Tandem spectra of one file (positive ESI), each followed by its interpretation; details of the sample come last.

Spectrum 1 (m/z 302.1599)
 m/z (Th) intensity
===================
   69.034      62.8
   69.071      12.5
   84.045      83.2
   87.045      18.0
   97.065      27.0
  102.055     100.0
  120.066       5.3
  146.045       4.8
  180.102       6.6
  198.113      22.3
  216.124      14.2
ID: C14H24NO6+; most likely C14H23NO6 as [M+H]+. No structure assigned. Estimated probability 0.90. Elutes at 297 s.
Peak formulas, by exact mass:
- m/z 69.034 C4H5O+
- m/z 69.071 C5H9+
- m/z 84.045 C4H6NO+
- m/z 87.045 C4H7O2+
- m/z 97.065 C6H9O+
- m/z 102.055 C4H8NO2+
- m/z 120.066 C4H10NO3+
- m/z 146.045 C5H8NO4+
- m/z 180.102 C10H14NO2+
- m/z 198.113 C10H16NO3+
- m/z 216.124 C10H18NO4+

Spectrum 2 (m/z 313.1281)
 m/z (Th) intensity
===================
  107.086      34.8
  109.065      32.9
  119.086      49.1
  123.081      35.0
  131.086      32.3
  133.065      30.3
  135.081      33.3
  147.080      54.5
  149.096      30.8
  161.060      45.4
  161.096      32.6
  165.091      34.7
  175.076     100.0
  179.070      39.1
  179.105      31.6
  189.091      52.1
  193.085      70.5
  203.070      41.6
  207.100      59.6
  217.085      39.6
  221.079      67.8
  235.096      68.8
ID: C15H21O7+; most likely C15H20O7 as [M+H]+. No structure assigned. Estimated probability 0.95. Elutes at 283 s.
Peak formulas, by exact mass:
- m/z 107.086 C8H11+
- m/z 109.065 C7H9O+
- m/z 119.086 C9H11+
- m/z 123.081 C8H11O+
- m/z 131.086 C10H11+
- m/z 133.065 C9H9O+
- m/z 135.081 C9H11O+
- m/z 147.080 C10H11O+
- m/z 149.096 C10H13O+
- m/z 161.060 C10H9O2+
- m/z 161.096 C11H13O+
- m/z 165.091 C10H13O2+
- m/z 175.076 C11H11O2+
- m/z 179.070 C10H11O3+
- m/z 189.091 C12H13O2+
- m/z 203.070 C12H11O3+
- m/z 217.085 C13H13O3+

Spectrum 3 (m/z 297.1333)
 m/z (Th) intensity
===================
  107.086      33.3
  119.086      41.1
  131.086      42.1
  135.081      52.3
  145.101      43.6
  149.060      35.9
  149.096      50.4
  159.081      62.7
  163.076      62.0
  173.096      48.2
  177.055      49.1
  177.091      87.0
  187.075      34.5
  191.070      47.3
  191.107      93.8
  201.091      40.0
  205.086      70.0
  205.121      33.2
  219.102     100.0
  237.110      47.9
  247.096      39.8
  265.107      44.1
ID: C15H21O6+; most likely C15H20O6 as [M+H]+. No structure assigned. Estimated probability 0.78. Elutes at 302 s.
Peak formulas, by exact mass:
- m/z 107.086 C8H11+
- m/z 119.086 C9H11+
- m/z 131.086 C10H11+
- m/z 135.081 C9H11O+
- m/z 145.101 C11H13+
- m/z 149.060 C9H9O2+
- m/z 149.096 C10H13O+
- m/z 159.081 C11H11O+
- m/z 163.076 C10H11O2+
- m/z 173.096 C12H13O+
- m/z 177.055 C10H9O3+
- m/z 177.091 C11H13O2+
- m/z 187.075 C12H11O2+
- m/z 191.070 C11H11O3+
- m/z 191.107 C12H15O2+
- m/z 201.091 C13H13O2+
- m/z 205.086 C12H13O3+
- m/z 219.102 C13H15O3+
- m/z 247.096 C14H15O4+
- m/z 265.107 C14H17O5+

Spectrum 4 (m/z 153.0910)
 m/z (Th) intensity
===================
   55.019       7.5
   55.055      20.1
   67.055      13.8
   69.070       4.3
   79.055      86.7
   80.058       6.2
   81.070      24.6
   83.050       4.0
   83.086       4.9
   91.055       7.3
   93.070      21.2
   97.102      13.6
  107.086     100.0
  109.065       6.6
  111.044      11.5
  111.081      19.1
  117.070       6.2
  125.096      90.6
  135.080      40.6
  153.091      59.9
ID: The ion is C9H13O2+. May be an in-source fragment. Estimated probability 1.00. Elutes at 287 s.
Peak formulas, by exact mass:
- m/z 55.019 C3H3O+
- m/z 55.055 C4H7+
- m/z 67.055 C5H7+
- m/z 69.070 C5H9+
- m/z 79.055 C6H7+
- m/z 81.070 C6H9+
- m/z 83.050 C5H7O+
- m/z 83.086 C6H11+
- m/z 91.055 C7H7+
- m/z 93.070 C7H9+
- m/z 97.102 C7H13+
- m/z 107.086 C8H11+
- m/z 109.065 C7H9O+
- m/z 111.044 C6H7O2+
- m/z 111.081 C7H11O+
- m/z 117.070 C9H9+
- m/z 125.096 C8H13O+
- m/z 135.080 C9H11O+
- m/z 153.091 precursor

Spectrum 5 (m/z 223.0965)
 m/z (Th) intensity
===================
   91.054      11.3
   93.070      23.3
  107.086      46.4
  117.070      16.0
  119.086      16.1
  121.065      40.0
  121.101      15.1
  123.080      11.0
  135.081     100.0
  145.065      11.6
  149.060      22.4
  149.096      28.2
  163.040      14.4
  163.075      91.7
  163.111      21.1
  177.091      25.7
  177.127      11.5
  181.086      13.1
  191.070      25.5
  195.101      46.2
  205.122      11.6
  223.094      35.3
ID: The ion is C12H15O4+. Estimated probability 1.00. Elutes at 299 s.
Peak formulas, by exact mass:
- m/z 91.054 C7H7+
- m/z 93.070 C7H9+
- m/z 107.086 C8H11+
- m/z 117.070 C9H9+
- m/z 119.086 C9H11+
- m/z 121.065 C8H9O+
- m/z 121.101 C9H13+
- m/z 123.080 C8H11O+
- m/z 135.081 C9H11O+
- m/z 145.065 C10H9O+
- m/z 149.060 C9H9O2+
- m/z 149.096 C10H13O+
- m/z 163.040 C9H7O3+
- m/z 163.075 C10H11O2+
- m/z 177.091 C11H13O2+
- m/z 181.086 C10H13O3+
- m/z 191.070 C11H11O3+
- m/z 195.101 C11H15O3+

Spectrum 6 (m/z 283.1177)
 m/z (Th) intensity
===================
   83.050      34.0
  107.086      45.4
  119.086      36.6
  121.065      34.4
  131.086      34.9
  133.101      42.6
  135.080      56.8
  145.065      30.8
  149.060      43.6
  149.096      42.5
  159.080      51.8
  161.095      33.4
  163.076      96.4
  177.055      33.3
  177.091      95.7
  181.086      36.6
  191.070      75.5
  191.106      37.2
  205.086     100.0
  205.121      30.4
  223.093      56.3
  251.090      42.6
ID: The ion is C14H19O6+. Estimated probability 1.00. Elutes at 284 s.
Peak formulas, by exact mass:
- m/z 83.050 C5H7O+
- m/z 107.086 C8H11+
- m/z 119.086 C9H11+
- m/z 121.065 C8H9O+
- m/z 131.086 C10H11+
- m/z 133.101 C10H13+
- m/z 135.080 C9H11O+
- m/z 145.065 C10H9O+
- m/z 149.060 C9H9O2+
- m/z 149.096 C10H13O+
- m/z 159.080 C11H11O+
- m/z 163.076 C10H11O2+
- m/z 177.055 C10H9O3+
- m/z 177.091 C11H13O2+
- m/z 181.086 C10H13O3+
- m/z 191.070 C11H11O3+
- m/z 205.086 C12H13O3+

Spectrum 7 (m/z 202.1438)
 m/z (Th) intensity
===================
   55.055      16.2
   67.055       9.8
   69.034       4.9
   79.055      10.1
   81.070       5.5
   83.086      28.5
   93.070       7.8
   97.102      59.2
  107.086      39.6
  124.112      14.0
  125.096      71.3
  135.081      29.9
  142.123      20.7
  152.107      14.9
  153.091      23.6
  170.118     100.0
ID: C10H20NO3+; most likely C10H19NO3 as [M+H]+. No structure assigned. Estimated probability 0.99. Elutes at 288 s.
Peak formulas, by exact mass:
- m/z 55.055 C4H7+
- m/z 67.055 C5H7+
- m/z 69.034 C4H5O+
- m/z 79.055 C6H7+
- m/z 81.070 C6H9+
- m/z 83.086 C6H11+
- m/z 93.070 C7H9+
- m/z 97.102 C7H13+
- m/z 107.086 C8H11+
- m/z 124.112 C8H14N+
- m/z 125.096 C8H13O+
- m/z 135.081 C9H11O+
- m/z 142.123 C8H16NO+
- m/z 152.107 C9H14NO+
- m/z 153.091 C9H13O2+
- m/z 170.118 C9H16NO2+
Ranked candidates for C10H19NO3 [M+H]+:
- methyl 9-amino-9-oxononanoate, COC(=O)CCCCCCCC(N)=O, p=42%
- 10-amino-10-oxodecanoic acid, NC(=O)CCCCCCCCC(=O)O, p=3%
- 8-amino-3,6-dimethyl-8-oxooctanoic acid, CC(CCC(C)CC(=O)O)CC(N)=O, p=3%
- other, p=52%

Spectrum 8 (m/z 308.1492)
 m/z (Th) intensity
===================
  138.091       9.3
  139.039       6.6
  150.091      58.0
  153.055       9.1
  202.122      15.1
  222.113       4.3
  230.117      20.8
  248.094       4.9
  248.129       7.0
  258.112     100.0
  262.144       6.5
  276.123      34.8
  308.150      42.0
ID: C16H22NO5+; most likely C16H21NO5 as [M+H]+. No structure assigned. Estimated probability 0.91. Elutes at 299 s.
Peak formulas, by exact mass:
- m/z 138.091 C8H12NO+
- m/z 139.039 C7H7O3+
- m/z 150.091 C9H12NO+
- m/z 153.055 C8H9O3+
- m/z 202.122 C13H16NO+
- m/z 222.113 C12H16NO3+
- m/z 230.117 C14H16NO2+
- m/z 248.129 C14H18NO3+
- m/z 258.112 C15H16NO3+
- m/z 262.144 C15H20NO3+
- m/z 276.123 C15H18NO4+
- m/z 308.150 precursor

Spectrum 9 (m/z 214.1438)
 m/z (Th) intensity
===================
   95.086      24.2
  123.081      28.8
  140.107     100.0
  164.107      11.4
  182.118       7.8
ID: The ion is C11H20NO3+. Estimated probability 1.00. Elutes at 285 s.
Peak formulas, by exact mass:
- m/z 95.086 C7H11+
- m/z 123.081 C8H11O+
- m/z 140.107 C8H14NO+
- m/z 164.107 C10H14NO+
- m/z 182.118 C10H16NO2+

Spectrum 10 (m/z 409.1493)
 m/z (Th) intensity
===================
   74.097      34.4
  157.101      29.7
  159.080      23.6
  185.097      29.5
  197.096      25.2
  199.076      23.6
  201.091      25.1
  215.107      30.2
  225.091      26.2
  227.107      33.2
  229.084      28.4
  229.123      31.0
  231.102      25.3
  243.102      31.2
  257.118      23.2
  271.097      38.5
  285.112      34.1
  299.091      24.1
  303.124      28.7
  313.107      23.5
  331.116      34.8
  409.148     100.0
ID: C20H25O9+; most likely C20H24O9 as [M+H]+. No structure assigned. Estimated probability 0.94. Elutes at 288 s.
Peak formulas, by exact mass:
- m/z 157.101 C12H13+
- m/z 159.080 C11H11O+
- m/z 185.097 C13H13O+
- m/z 197.096 C14H13O+
- m/z 199.076 C13H11O2+
- m/z 201.091 C13H13O2+
- m/z 215.107 C14H15O2+
- m/z 225.091 C15H13O2+
- m/z 227.107 C15H15O2+
- m/z 229.123 C15H17O2+
- m/z 231.102 C14H15O3+
- m/z 243.102 C15H15O3+
- m/z 257.118 C16H17O3+
- m/z 271.097 C16H15O4+
- m/z 285.112 C17H17O4+
- m/z 299.091 C17H15O5+
- m/z 303.124 C17H19O5+
- m/z 409.148 precursor

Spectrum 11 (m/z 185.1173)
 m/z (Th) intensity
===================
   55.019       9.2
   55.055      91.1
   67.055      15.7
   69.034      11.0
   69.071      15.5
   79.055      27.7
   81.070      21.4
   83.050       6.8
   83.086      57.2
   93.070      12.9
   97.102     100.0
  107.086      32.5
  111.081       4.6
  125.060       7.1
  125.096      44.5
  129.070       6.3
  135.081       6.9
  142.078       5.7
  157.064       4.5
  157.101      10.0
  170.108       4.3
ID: The ion is C10H17O3+. Estimated probability 1.00. Elutes at 289 s.
Peak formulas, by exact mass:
- m/z 55.019 C3H3O+
- m/z 55.055 C4H7+
- m/z 67.055 C5H7+
- m/z 69.034 C4H5O+
- m/z 69.071 C5H9+
- m/z 79.055 C6H7+
- m/z 81.070 C6H9+
- m/z 83.050 C5H7O+
- m/z 83.086 C6H11+
- m/z 93.070 C7H9+
- m/z 97.102 C7H13+
- m/z 107.086 C8H11+
- m/z 111.081 C7H11O+
- m/z 125.060 C7H9O2+
- m/z 125.096 C8H13O+
- m/z 135.081 C9H11O+

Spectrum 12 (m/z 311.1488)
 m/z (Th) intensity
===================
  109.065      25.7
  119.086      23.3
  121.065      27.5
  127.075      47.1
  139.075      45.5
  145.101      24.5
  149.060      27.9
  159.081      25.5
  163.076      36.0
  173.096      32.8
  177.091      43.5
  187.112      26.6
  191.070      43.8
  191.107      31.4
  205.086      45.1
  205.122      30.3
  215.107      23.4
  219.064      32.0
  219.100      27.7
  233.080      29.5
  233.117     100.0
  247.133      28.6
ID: C16H23O6+; most likely C16H22O6 as [M+H]+. No structure assigned. Estimated probability 0.93. Elutes at 286 s.
Peak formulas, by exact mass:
- m/z 109.065 C7H9O+
- m/z 119.086 C9H11+
- m/z 121.065 C8H9O+
- m/z 127.075 C7H11O2+
- m/z 139.075 C8H11O2+
- m/z 145.101 C11H13+
- m/z 149.060 C9H9O2+
- m/z 159.081 C11H11O+
- m/z 163.076 C10H11O2+
- m/z 173.096 C12H13O+
- m/z 177.091 C11H13O2+
- m/z 187.112 C13H15O+
- m/z 191.070 C11H11O3+
- m/z 191.107 C12H15O2+
- m/z 205.086 C12H13O3+
- m/z 205.122 C13H17O2+
- m/z 215.107 C14H15O2+
- m/z 233.117 C14H17O3+
- m/z 247.133 C15H19O3+

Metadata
Source given for the study: environmental samples
Mass spectrometer: Q Exactive HF
Preparation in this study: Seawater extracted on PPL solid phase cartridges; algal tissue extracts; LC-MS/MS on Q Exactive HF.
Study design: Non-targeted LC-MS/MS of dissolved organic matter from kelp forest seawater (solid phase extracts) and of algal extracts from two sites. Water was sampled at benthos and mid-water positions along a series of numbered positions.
Extract: PPL solid phase extraction
Material: seawater dissolved organic matter
Water position: Mid_water
Setting: kelp forest site 1
Title: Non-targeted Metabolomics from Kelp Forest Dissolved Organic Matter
